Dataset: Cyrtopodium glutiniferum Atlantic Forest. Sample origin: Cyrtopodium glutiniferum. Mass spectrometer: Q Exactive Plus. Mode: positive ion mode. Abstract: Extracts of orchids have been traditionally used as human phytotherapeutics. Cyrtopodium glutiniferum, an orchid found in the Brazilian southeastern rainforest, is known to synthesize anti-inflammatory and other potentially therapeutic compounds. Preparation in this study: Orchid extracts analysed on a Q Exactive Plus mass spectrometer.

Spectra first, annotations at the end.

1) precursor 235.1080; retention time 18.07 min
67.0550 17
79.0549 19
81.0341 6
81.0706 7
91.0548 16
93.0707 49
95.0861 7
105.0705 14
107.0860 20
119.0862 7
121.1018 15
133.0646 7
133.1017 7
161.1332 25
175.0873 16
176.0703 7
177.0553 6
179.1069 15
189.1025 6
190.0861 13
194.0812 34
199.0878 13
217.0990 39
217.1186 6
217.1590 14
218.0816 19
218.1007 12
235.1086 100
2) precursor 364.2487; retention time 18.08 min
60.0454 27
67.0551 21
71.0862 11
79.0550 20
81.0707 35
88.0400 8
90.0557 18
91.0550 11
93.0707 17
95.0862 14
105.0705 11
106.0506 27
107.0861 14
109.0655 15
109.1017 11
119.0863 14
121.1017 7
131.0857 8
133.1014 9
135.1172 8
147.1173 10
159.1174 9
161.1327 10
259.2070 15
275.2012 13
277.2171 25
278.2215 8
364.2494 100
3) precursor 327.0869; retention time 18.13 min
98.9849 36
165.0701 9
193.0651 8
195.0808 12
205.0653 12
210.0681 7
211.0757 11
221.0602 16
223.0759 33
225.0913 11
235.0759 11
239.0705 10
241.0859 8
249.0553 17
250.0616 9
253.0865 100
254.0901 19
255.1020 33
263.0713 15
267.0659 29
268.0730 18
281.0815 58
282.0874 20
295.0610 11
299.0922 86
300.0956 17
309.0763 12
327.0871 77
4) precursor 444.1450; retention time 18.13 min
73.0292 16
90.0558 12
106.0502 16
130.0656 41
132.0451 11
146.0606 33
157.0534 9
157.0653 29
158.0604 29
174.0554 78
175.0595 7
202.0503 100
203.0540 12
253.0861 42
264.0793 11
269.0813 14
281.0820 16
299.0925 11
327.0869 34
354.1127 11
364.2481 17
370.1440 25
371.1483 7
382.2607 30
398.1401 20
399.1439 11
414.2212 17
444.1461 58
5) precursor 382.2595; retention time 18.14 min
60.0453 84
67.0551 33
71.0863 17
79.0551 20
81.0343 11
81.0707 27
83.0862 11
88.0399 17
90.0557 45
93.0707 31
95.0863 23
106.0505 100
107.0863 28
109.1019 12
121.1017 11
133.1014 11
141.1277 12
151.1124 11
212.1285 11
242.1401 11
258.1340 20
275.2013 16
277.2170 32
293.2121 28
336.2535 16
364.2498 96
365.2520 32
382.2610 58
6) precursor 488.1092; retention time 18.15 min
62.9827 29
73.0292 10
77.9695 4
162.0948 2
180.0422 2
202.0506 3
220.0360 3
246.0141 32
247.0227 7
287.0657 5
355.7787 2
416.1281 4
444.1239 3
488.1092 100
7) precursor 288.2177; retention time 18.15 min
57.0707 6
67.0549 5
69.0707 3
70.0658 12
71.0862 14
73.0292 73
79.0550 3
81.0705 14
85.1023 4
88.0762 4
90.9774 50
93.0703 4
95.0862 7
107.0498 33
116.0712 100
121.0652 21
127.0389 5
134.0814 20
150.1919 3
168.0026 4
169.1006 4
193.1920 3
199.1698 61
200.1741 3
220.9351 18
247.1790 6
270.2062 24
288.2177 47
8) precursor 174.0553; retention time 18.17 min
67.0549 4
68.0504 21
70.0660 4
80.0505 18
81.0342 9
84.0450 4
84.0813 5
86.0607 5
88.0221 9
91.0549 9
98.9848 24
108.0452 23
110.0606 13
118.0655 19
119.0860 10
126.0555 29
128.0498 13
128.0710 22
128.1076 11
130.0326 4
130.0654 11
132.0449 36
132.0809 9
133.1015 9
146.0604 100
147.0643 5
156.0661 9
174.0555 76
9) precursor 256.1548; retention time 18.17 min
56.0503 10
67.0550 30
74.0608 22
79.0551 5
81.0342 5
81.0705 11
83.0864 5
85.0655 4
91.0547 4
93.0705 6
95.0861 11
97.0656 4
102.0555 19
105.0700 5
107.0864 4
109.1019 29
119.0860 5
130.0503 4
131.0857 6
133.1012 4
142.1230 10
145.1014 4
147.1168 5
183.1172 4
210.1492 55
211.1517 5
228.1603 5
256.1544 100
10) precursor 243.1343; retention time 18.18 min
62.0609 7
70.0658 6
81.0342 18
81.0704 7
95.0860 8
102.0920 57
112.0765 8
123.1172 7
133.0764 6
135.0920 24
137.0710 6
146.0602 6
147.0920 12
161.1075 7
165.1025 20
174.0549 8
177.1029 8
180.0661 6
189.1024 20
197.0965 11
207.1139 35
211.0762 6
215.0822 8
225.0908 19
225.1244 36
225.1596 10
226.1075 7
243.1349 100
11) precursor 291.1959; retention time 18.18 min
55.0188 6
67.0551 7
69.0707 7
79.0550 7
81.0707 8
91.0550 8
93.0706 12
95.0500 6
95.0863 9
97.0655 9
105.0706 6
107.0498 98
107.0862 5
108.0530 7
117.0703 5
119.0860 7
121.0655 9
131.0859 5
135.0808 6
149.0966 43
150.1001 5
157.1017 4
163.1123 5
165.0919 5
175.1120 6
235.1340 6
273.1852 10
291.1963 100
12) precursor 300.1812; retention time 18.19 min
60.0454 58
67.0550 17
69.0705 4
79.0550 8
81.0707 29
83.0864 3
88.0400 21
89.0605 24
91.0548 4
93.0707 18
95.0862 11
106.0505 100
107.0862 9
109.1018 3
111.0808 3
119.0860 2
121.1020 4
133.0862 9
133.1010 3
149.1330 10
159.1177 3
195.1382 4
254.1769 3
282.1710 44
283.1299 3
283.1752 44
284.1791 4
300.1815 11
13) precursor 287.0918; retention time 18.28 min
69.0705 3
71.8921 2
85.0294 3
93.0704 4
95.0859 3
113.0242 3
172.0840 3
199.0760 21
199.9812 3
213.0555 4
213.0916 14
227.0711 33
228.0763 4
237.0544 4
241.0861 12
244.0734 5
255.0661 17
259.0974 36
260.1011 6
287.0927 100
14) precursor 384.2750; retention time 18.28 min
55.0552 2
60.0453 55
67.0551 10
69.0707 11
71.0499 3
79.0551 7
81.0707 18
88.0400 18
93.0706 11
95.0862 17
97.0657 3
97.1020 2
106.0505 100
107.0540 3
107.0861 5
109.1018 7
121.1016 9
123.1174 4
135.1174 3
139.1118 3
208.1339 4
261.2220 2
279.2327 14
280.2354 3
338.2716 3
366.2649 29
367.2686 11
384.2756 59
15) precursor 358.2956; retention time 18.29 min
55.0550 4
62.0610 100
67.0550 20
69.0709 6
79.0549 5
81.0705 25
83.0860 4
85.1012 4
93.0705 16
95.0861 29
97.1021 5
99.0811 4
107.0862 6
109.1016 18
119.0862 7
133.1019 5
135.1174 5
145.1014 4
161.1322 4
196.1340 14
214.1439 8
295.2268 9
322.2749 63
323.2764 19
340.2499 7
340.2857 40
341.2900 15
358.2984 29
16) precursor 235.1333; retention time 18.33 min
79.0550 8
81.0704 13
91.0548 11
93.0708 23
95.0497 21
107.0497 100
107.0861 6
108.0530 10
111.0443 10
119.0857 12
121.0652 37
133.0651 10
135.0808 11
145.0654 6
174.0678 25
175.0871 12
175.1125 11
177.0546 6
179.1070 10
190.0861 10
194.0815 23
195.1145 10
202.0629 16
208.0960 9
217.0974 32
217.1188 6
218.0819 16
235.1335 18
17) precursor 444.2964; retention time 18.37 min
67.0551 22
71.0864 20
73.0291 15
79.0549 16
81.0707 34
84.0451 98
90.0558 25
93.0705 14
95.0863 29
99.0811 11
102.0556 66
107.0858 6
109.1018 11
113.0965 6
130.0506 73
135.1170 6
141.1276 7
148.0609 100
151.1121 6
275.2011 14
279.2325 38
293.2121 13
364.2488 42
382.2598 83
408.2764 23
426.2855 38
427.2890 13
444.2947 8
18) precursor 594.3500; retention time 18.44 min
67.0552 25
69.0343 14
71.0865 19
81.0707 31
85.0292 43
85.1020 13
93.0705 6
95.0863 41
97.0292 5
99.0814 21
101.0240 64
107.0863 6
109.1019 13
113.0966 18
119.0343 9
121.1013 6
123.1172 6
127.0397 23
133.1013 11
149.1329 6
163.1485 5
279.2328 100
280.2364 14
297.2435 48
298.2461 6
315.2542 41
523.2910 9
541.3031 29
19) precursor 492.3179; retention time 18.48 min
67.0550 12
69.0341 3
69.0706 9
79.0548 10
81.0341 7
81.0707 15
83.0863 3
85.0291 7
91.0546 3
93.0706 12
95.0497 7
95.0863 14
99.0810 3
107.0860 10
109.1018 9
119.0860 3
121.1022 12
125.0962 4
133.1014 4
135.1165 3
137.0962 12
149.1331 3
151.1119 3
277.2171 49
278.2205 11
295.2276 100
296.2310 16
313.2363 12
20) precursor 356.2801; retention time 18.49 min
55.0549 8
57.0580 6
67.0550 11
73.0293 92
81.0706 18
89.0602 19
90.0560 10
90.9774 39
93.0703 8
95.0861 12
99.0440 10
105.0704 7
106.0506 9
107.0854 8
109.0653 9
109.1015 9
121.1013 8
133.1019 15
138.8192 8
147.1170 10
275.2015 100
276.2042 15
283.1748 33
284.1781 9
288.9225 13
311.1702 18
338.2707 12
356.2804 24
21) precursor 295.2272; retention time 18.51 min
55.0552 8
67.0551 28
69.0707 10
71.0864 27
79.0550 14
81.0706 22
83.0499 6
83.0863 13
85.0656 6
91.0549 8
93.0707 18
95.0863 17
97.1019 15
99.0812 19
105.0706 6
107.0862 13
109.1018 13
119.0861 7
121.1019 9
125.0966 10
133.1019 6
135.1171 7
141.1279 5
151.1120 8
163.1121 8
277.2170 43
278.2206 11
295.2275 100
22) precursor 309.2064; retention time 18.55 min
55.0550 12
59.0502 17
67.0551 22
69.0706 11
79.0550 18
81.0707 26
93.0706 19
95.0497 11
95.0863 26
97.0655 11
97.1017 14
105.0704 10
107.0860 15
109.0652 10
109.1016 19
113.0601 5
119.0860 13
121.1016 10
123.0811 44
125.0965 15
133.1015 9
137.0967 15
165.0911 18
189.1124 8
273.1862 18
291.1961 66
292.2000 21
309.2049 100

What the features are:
1 (235.1080): The ion is C12H15N2O3+.
Annotated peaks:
- m/z 67.0550 C5H7+
- m/z 79.0549 C6H7+
- m/z 81.0341 C5H5O+
- m/z 81.0706 C6H9+
- m/z 91.0548 C7H7+
- m/z 93.0707 C7H9+
- m/z 95.0861 C7H11+
- m/z 105.0705 C8H9+
- m/z 107.0860 C8H11+
- m/z 119.0862 C9H11+
- m/z 121.1018 C9H13+
- m/z 133.0646 C9H9O+
- m/z 133.1017 C10H13+
- m/z 175.0873 C10H11N2O+ loss of C2H4O2
- m/z 177.0553 C10H9O3+ loss of C2H6N2
- m/z 179.1069 C11H15O2+ loss of CN2O
- m/z 189.1025 C11H13N2O+ loss of CH2O2
- m/z 199.0878 C12H11N2O+ loss of 2 H2O
- m/z 217.0990 C12H13N2O2+ loss of H2O
- m/z 218.0816 C12H12NO3+ loss of NH3
- m/z 235.1086 C12H15N2O3+ (precursor)
2 (364.2487): The ion is C21H34NO4+. Likely class: Carboxylic acids and derivatives. Co-elutes with 5, which gives this ion as a fragment: possibly formed in the source.
Annotated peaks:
- m/z 60.0454 C2H6NO+
- m/z 67.0551 C5H7+
- m/z 71.0862 C5H11+
- m/z 79.0550 C6H7+
- m/z 81.0707 C6H9+
- m/z 88.0400 C3H6NO2+
- m/z 90.0557 C3H8NO2+
- m/z 91.0550 C7H7+
- m/z 93.0707 C7H9+
- m/z 95.0862 C7H11+
- m/z 105.0705 C8H9+
- m/z 106.0506 C3H8NO3+
- m/z 107.0861 C8H11+
- m/z 109.0655 C7H9O+
- m/z 109.1017 C8H13+
- m/z 119.0863 C9H11+
- m/z 121.1017 C9H13+
- m/z 131.0857 C10H11+
- m/z 133.1014 C10H13+
- m/z 135.1172 C10H15+
- m/z 147.1173 C11H15+
- m/z 159.1174 C12H15+
- m/z 161.1327 C12H17+
- m/z 259.2070 C18H27O+
- m/z 275.2012 C18H27O2+ loss of C3H7NO2
- m/z 277.2171 C18H29O2+ loss of C3H5NO2
- m/z 364.2494 C21H34NO4+ (precursor)
3 (327.0869): C18H15O6+; most likely C18H14O6 as [M+H]+. No structure assigned.
Annotated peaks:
- m/z 165.0701 C13H9+
- m/z 193.0651 C14H9O+
- m/z 195.0808 C14H11O+
- m/z 205.0653 C15H9O+
- m/z 211.0757 C14H11O2+
- m/z 221.0602 C15H9O2+
- m/z 223.0759 C15H11O2+
- m/z 225.0913 C15H13O2+
- m/z 235.0759 C16H11O2+ loss of C2H4O4
- m/z 249.0553 C16H9O3+ loss of C2H6O3
- m/z 253.0865 C16H13O3+ loss of C2H2O3
- m/z 255.1020 C16H15O3+ loss of C2O3
- m/z 263.0713 C17H11O3+ loss of CH2O2 + H2O
- m/z 267.0659 C16H11O4+ loss of C2H4O2
- m/z 281.0815 C17H13O4+ loss of CH2O2
- m/z 295.0610 C17H11O5+ loss of CH4O
- m/z 299.0922 C17H15O5+ loss of CO
- m/z 327.0871 C18H15O6+ (precursor)
4 (444.1450): C26H22NO6+; most likely C26H21NO6 as [M+H]+. No structure assigned.
Annotated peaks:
- m/z 73.0292 C3H5O2+
- m/z 90.0558 C3H8NO2+
- m/z 106.0502 C3H8NO3+
- m/z 130.0656 C9H8N+
- m/z 132.0451 C8H6NO+
- m/z 146.0606 C9H8NO+
- m/z 157.0653 C11H9O+
- m/z 158.0604 C10H8NO+
- m/z 174.0554 C10H8NO2+
- m/z 202.0503 C11H8NO3+
- m/z 264.0793 C17H12O3+•
- m/z 281.0820 C17H13O4+
- m/z 299.0925 C17H15O5+
- m/z 354.1127 C20H18O6+•
- m/z 398.1401 C25H20NO4+ loss of CH2O2
- m/z 444.1461 C26H22NO6+ (precursor)
5 (382.2595): The ion is C21H36NO5+. Likely class: Carboxylic acids and derivatives.
Annotated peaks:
- m/z 60.0453 C2H6NO+
- m/z 67.0551 C5H7+
- m/z 71.0863 C5H11+
- m/z 79.0551 C6H7+
- m/z 81.0343 C5H5O+
- m/z 81.0707 C6H9+
- m/z 83.0862 C6H11+
- m/z 88.0399 C3H6NO2+
- m/z 90.0557 C3H8NO2+
- m/z 93.0707 C7H9+
- m/z 95.0863 C7H11+
- m/z 106.0505 C3H8NO3+
- m/z 107.0863 C8H11+
- m/z 109.1019 C8H13+
- m/z 121.1017 C9H13+
- m/z 133.1014 C10H13+
- m/z 141.1277 C9H17O+
- m/z 151.1124 C10H15O+
- m/z 212.1285 C11H18NO3+
- m/z 242.1401 C12H20NO4+
- m/z 275.2013 C18H27O2+
- m/z 277.2170 C18H29O2+
- m/z 293.2121 C18H29O3+ loss of C3H7NO2
- m/z 364.2498 C21H34NO4+ loss of H2O
- m/z 382.2610 C21H36NO5+ (precursor)
6 (488.1092): Not annotated.
7 (288.2177): The ion is C15H30NO4+.
Annotated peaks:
- m/z 57.0707 C4H9+
- m/z 67.0549 C5H7+
- m/z 70.0658 C4H8N+
- m/z 71.0862 C5H11+
- m/z 73.0292 C3H5O2+
- m/z 81.0705 C6H9+
- m/z 93.0703 C7H9+
- m/z 95.0862 C7H11+
- m/z 107.0498 C7H7O+
- m/z 116.0712 C5H10NO2+
- m/z 121.0652 C8H9O+
- m/z 127.0389 C6H7O3+
- m/z 134.0814 C5H12NO3+
- m/z 199.1698 C12H23O2+ loss of C3H7NO2
- m/z 288.2177 C15H30NO4+ (precursor)
8 (174.0553): The ion is C10H8NO2+.
Annotated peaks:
- m/z 81.0342 C5H5O+ loss of C5H3NO
- m/z 91.0549 C7H7+ loss of C3HNO2
- m/z 108.0452 C6H6NO+ loss of C4H2O
- m/z 118.0655 C8H8N+ loss of C2O2
- m/z 128.0498 C9H6N+ loss of CH2O2
- m/z 130.0654 C9H8N+ loss of CO2
- m/z 132.0449 C8H6NO+ loss of C2H2O
- m/z 146.0604 C9H8NO+ loss of CO
- m/z 174.0555 C10H8NO2+ (precursor)
9 (256.1548): The ion is C13H22NO4+. Likely class: Carboxylic acids and derivatives.
Annotated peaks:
- m/z 56.0503 C3H6N+
- m/z 67.0550 C5H7+
- m/z 74.0608 C3H8NO+
- m/z 79.0551 C6H7+
- m/z 81.0342 C5H5O+
- m/z 81.0705 C6H9+
- m/z 83.0864 C6H11+
- m/z 85.0655 C5H9O+
- m/z 91.0547 C7H7+
- m/z 93.0705 C7H9+
- m/z 95.0861 C7H11+
- m/z 97.0656 C6H9O+
- m/z 102.0555 C4H8NO2+
- m/z 105.0700 C8H9+
- m/z 107.0864 C8H11+
- m/z 109.1019 C8H13+
- m/z 119.0860 C9H11+
- m/z 130.0503 C5H8NO3+
- m/z 131.0857 C10H11+
- m/z 133.1012 C10H13+
- m/z 142.1230 C8H16NO+
- m/z 145.1014 C11H13+
- m/z 147.1168 C11H15+
- m/z 210.1492 C12H20NO2+ loss of CH2O2
- m/z 228.1603 C12H22NO3+ loss of CO
- m/z 256.1544 C13H22NO4+ (precursor)
10 (243.1343): The ion is C11H19N2O4+.
Annotated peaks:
- m/z 62.0609 C2H8NO+
- m/z 70.0658 C4H8N+
- m/z 81.0342 C5H5O+
- m/z 81.0704 C6H9+
- m/z 95.0860 C7H11+
- m/z 102.0920 C5H12NO+
- m/z 112.0765 C6H10NO+
- m/z 123.1172 C9H15+
- m/z 133.0764 C8H9N2+
- m/z 135.0920 C8H11N2+
- m/z 137.0710 C7H9N2O+
- m/z 146.0602 C9H8NO+ loss of C2H11NO3
- m/z 147.0920 C9H11N2+ loss of C2H8O4
- m/z 161.1075 C10H13N2+ loss of CH6O4
- m/z 165.1025 C9H13N2O+ loss of C2H6O3
- m/z 177.1029 C10H13N2O+ loss of CH6O3
- m/z 180.0661 C9H10NO3+ loss of C2H9NO
- m/z 189.1024 C11H13N2O+ loss of 3 H2O
- m/z 207.1139 C11H15N2O2+ loss of 2 H2O
- m/z 225.1244 C11H17N2O3+ loss of H2O
- m/z 243.1349 C11H19N2O4+ (precursor)
11 (291.1959): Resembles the [M+H-H2O]+ spectrum of FA 18:3;O (m/z 277.2162); the precursor differs by +O -H2. (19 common, 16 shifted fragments) That gives C18H27O3+. Suggests CH2 oxidized to a carbonyl. Treat the relationship as a lead only.
Annotated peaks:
- m/z 67.0551 C5H7+
- m/z 69.0707 C5H9+
- m/z 79.0550 C6H7+
- m/z 81.0707 C6H9+
- m/z 91.0550 C7H7+
- m/z 93.0706 C7H9+
- m/z 95.0500 C6H7O+
- m/z 95.0863 C7H11+
- m/z 97.0655 C6H9O+
- m/z 105.0706 C8H9+
- m/z 107.0498 C7H7O+
- m/z 107.0862 C8H11+
- m/z 117.0703 C9H9+
- m/z 119.0860 C9H11+
- m/z 121.0655 C8H9O+
- m/z 131.0859 C10H11+
- m/z 135.0808 C9H11O+
- m/z 149.0966 C10H13O+
- m/z 157.1017 C12H13+
- m/z 163.1123 C11H15O+
- m/z 175.1120 C12H15O+
- m/z 235.1340 C14H19O3+ loss of C4H8
- m/z 291.1963 C18H27O3+ (precursor)
12 (300.1812): The ion is C15H26NO5+.
Annotated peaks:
- m/z 60.0454 C2H6NO+
- m/z 67.0550 C5H7+
- m/z 69.0705 C5H9+
- m/z 79.0550 C6H7+
- m/z 81.0707 C6H9+
- m/z 88.0400 C3H6NO2+
- m/z 89.0605 C4H9O2+
- m/z 91.0548 C7H7+
- m/z 93.0707 C7H9+
- m/z 95.0862 C7H11+
- m/z 106.0505 C3H8NO3+
- m/z 107.0862 C8H11+
- m/z 121.1020 C9H13+
- m/z 133.0862 C6H13O3+
- m/z 149.1330 C11H17+
- m/z 195.1382 C12H19O2+
- m/z 282.1710 C15H24NO4+ loss of H2O
- m/z 300.1815 C15H26NO5+ (precursor)
13 (287.0918): The ion is C16H15O5+.
Annotated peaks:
- m/z 69.0705 C5H9+
- m/z 85.0294 C4H5O2+
- m/z 93.0704 C7H9+
- m/z 113.0242 C5H5O3+
- m/z 199.0760 C13H11O2+ loss of C3H4O3
- m/z 213.0555 C13H9O3+ loss of C3H6O2
- m/z 213.0916 C14H13O2+ loss of C2H2O3
- m/z 227.0711 C14H11O3+ loss of C2H4O2
- m/z 244.0734 C14H12O4+•
- m/z 255.0661 C15H11O4+ loss of CH4O
- m/z 259.0974 C15H15O4+ loss of CO
- m/z 287.0927 C16H15O5+ (precursor)
14 (384.2750): C21H38NO5+; most likely C21H37NO5 as [M+H]+. No structure assigned.
Annotated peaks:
- m/z 60.0453 C2H6NO+
- m/z 67.0551 C5H7+
- m/z 69.0707 C5H9+
- m/z 79.0551 C6H7+
- m/z 81.0707 C6H9+
- m/z 88.0400 C3H6NO2+
- m/z 93.0706 C7H9+
- m/z 95.0862 C7H11+
- m/z 106.0505 C3H8NO3+
- m/z 107.0861 C8H11+
- m/z 109.1018 C8H13+
- m/z 121.1016 C9H13+
- m/z 123.1174 C9H15+
- m/z 208.1339 C12H18NO2+
- m/z 279.2327 C18H31O2+
- m/z 366.2649 C21H36NO4+ loss of H2O
- m/z 384.2756 C21H38NO5+ (precursor)
15 (358.2956): The ion is C20H40NO4+.
Annotated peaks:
- m/z 55.0550 C4H7+
- m/z 62.0610 C2H8NO+
- m/z 67.0550 C5H7+
- m/z 69.0709 C5H9+
- m/z 79.0549 C6H7+
- m/z 81.0705 C6H9+
- m/z 83.0860 C6H11+
- m/z 85.1012 C6H13+
- m/z 93.0705 C7H9+
- m/z 95.0861 C7H11+
- m/z 97.1021 C7H13+
- m/z 99.0811 C6H11O+
- m/z 107.0862 C8H11+
- m/z 109.1016 C8H13+
- m/z 119.0862 C9H11+
- m/z 133.1019 C10H13+
- m/z 135.1174 C10H15+
- m/z 145.1014 C11H13+
- m/z 196.1340 C11H18NO2+
- m/z 322.2749 C20H36NO2+ loss of 2 H2O
- m/z 340.2857 C20H38NO3+ loss of H2O
- m/z 358.2984 C20H40NO4+ (precursor)
16 (235.1333): The ion is C14H19O3+.
Annotated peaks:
- m/z 79.0550 C6H7+
- m/z 81.0704 C6H9+
- m/z 91.0548 C7H7+
- m/z 93.0708 C7H9+
- m/z 95.0497 C6H7O+
- m/z 107.0497 C7H7O+
- m/z 107.0861 C8H11+
- m/z 111.0443 C6H7O2+
- m/z 119.0857 C9H11+
- m/z 121.0652 C8H9O+
- m/z 133.0651 C9H9O+
- m/z 135.0808 C9H11O+
- m/z 145.0654 C10H9O+ loss of C4H10O2
- m/z 174.0678 C11H10O2+•
- m/z 175.1125 C12H15O+ loss of C2H4O2
- m/z 177.0546 C10H9O3+ loss of C4H10
- m/z 179.1070 C11H15O2+ loss of C3H4O
- m/z 235.1335 C14H19O3+ (precursor)
17 (444.2964): C23H42NO7+; most likely C23H41NO7 as [M+H]+. No structure assigned.
Possible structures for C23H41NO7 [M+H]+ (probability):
- 2-(17-carboxyheptadecanoylamino)pentanedioic acid, O=C(O)CCCCCCCCCCCCCCCCC(=O)NC(CCC(=O)O)C(=O)O 0.10
- something else 0.90
Annotated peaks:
- m/z 67.0551 C5H7+
- m/z 71.0864 C5H11+
- m/z 73.0291 C3H5O2+
- m/z 79.0549 C6H7+
- m/z 81.0707 C6H9+
- m/z 84.0451 C4H6NO+
- m/z 90.0558 C3H8NO2+
- m/z 93.0705 C7H9+
- m/z 95.0863 C7H11+
- m/z 99.0811 C6H11O+
- m/z 102.0556 C4H8NO2+
- m/z 107.0858 C8H11+
- m/z 109.1018 C8H13+
- m/z 113.0965 C7H13O+
- m/z 130.0506 C5H8NO3+
- m/z 135.1170 C10H15+
- m/z 141.1276 C9H17O+
- m/z 148.0609 C5H10NO4+
- m/z 151.1121 C10H15O+
- m/z 279.2325 C18H31O2+
- m/z 293.2121 C18H29O3+
- m/z 382.2598 C21H36NO5+ loss of C2H6O2
- m/z 408.2764 C23H38NO5+ loss of 2 H2O
- m/z 444.2947 C23H42NO7+ (precursor)
18 (594.3500): C28H52NO12+; most likely C28H48O12 as [M+NH4]+. No structure assigned.
Annotated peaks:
- m/z 67.0552 C5H7+
- m/z 69.0343 C4H5O+
- m/z 71.0865 C5H11+
- m/z 81.0707 C6H9+
- m/z 85.0292 C4H5O2+
- m/z 85.1020 C6H13+
- m/z 93.0705 C7H9+
- m/z 95.0863 C7H11+
- m/z 97.0292 C5H5O2+
- m/z 99.0814 C6H11O+
- m/z 101.0240 C4H5O3+
- m/z 107.0863 C8H11+
- m/z 109.1019 C8H13+
- m/z 113.0966 C7H13O+
- m/z 119.0343 C4H7O4+
- m/z 121.1013 C9H13+
- m/z 123.1172 C9H15+
- m/z 127.0397 C6H7O3+
- m/z 133.1013 C10H13+
- m/z 149.1329 C11H17+
- m/z 163.1485 C12H19+
- m/z 279.2328 C18H31O2+
- m/z 297.2435 C18H33O3+
- m/z 315.2542 C18H35O4+
- m/z 541.3031 C28H45O10+ loss of 2 H2O + NH3
19 (492.3179): C24H46NO9+; most likely C24H42O9 as [M+NH4]+. No structure assigned.
Annotated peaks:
- m/z 67.0550 C5H7+
- m/z 69.0706 C5H9+
- m/z 79.0548 C6H7+
- m/z 81.0341 C5H5O+
- m/z 81.0707 C6H9+
- m/z 85.0291 C4H5O2+
- m/z 93.0706 C7H9+
- m/z 95.0497 C6H7O+
- m/z 95.0863 C7H11+
- m/z 107.0860 C8H11+
- m/z 109.1018 C8H13+
- m/z 121.1022 C9H13+
- m/z 125.0962 C8H13O+
- m/z 137.0962 C9H13O+
- m/z 295.2276 C18H31O3+
20 (356.2801): The ion is C20H38NO4+.
Annotated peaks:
- m/z 55.0549 C4H7+
- m/z 67.0550 C5H7+
- m/z 73.0293 C3H5O2+
- m/z 81.0706 C6H9+
- m/z 90.0560 C3H8NO2+
- m/z 93.0703 C7H9+
- m/z 95.0861 C7H11+
- m/z 99.0440 C5H7O2+
- m/z 105.0704 C8H9+
- m/z 106.0506 C3H8NO3+
- m/z 107.0854 C8H11+
- m/z 109.0653 C7H9O+
- m/z 109.1015 C8H13+
- m/z 121.1013 C9H13+
- m/z 133.1019 C10H13+
- m/z 147.1170 C11H15+
- m/z 275.2015 C18H27O2+ loss of C2H11NO2
- m/z 338.2707 C20H36NO3+ loss of H2O
- m/z 356.2804 C20H38NO4+ (precursor)
21 (295.2272): The ion is C18H31O3+. May be an in-source fragment.
Annotated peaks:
- m/z 55.0552 C4H7+
- m/z 67.0551 C5H7+
- m/z 69.0707 C5H9+
- m/z 71.0864 C5H11+
- m/z 79.0550 C6H7+
- m/z 81.0706 C6H9+
- m/z 83.0499 C5H7O+
- m/z 83.0863 C6H11+
- m/z 85.0656 C5H9O+
- m/z 91.0549 C7H7+
- m/z 93.0707 C7H9+
- m/z 95.0863 C7H11+
- m/z 97.1019 C7H13+
- m/z 99.0812 C6H11O+
- m/z 105.0706 C8H9+
- m/z 107.0862 C8H11+
- m/z 109.1018 C8H13+
- m/z 119.0861 C9H11+
- m/z 121.1019 C9H13+
- m/z 125.0966 C8H13O+
- m/z 133.1019 C10H13+
- m/z 135.1171 C10H15+
- m/z 141.1279 C9H17O+
- m/z 151.1120 C10H15O+
- m/z 163.1121 C11H15O+
- m/z 277.2170 C18H29O2+ loss of H2O
- m/z 295.2275 C18H31O3+ (precursor)
22 (309.2064): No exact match. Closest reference: FA 18:3;O2 ([M+H-H2O]+ 293.2111), shifted by +15.9949 (+O). (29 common, 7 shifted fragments) Ion formula C18H29O4+. Probably an extra oxygen (hydroxylated or oxidized form); the site is not known. The formula is firmer than the structure.
Annotated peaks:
- m/z 55.0550 C4H7+
- m/z 67.0551 C5H7+
- m/z 69.0706 C5H9+
- m/z 79.0550 C6H7+
- m/z 81.0707 C6H9+
- m/z 93.0706 C7H9+
- m/z 95.0497 C6H7O+
- m/z 95.0863 C7H11+
- m/z 97.0655 C6H9O+
- m/z 97.1017 C7H13+
- m/z 105.0704 C8H9+
- m/z 107.0860 C8H11+
- m/z 109.0652 C7H9O+
- m/z 109.1016 C8H13+
- m/z 113.0601 C6H9O2+
- m/z 119.0860 C9H11+
- m/z 121.1016 C9H13+
- m/z 123.0811 C8H11O+
- m/z 125.0965 C8H13O+
- m/z 133.1015 C10H13+
- m/z 137.0967 C9H13O+
- m/z 165.0911 C10H13O2+
- m/z 291.1961 C18H27O3+ loss of H2O
- m/z 309.2049 C18H29O4+ (precursor)
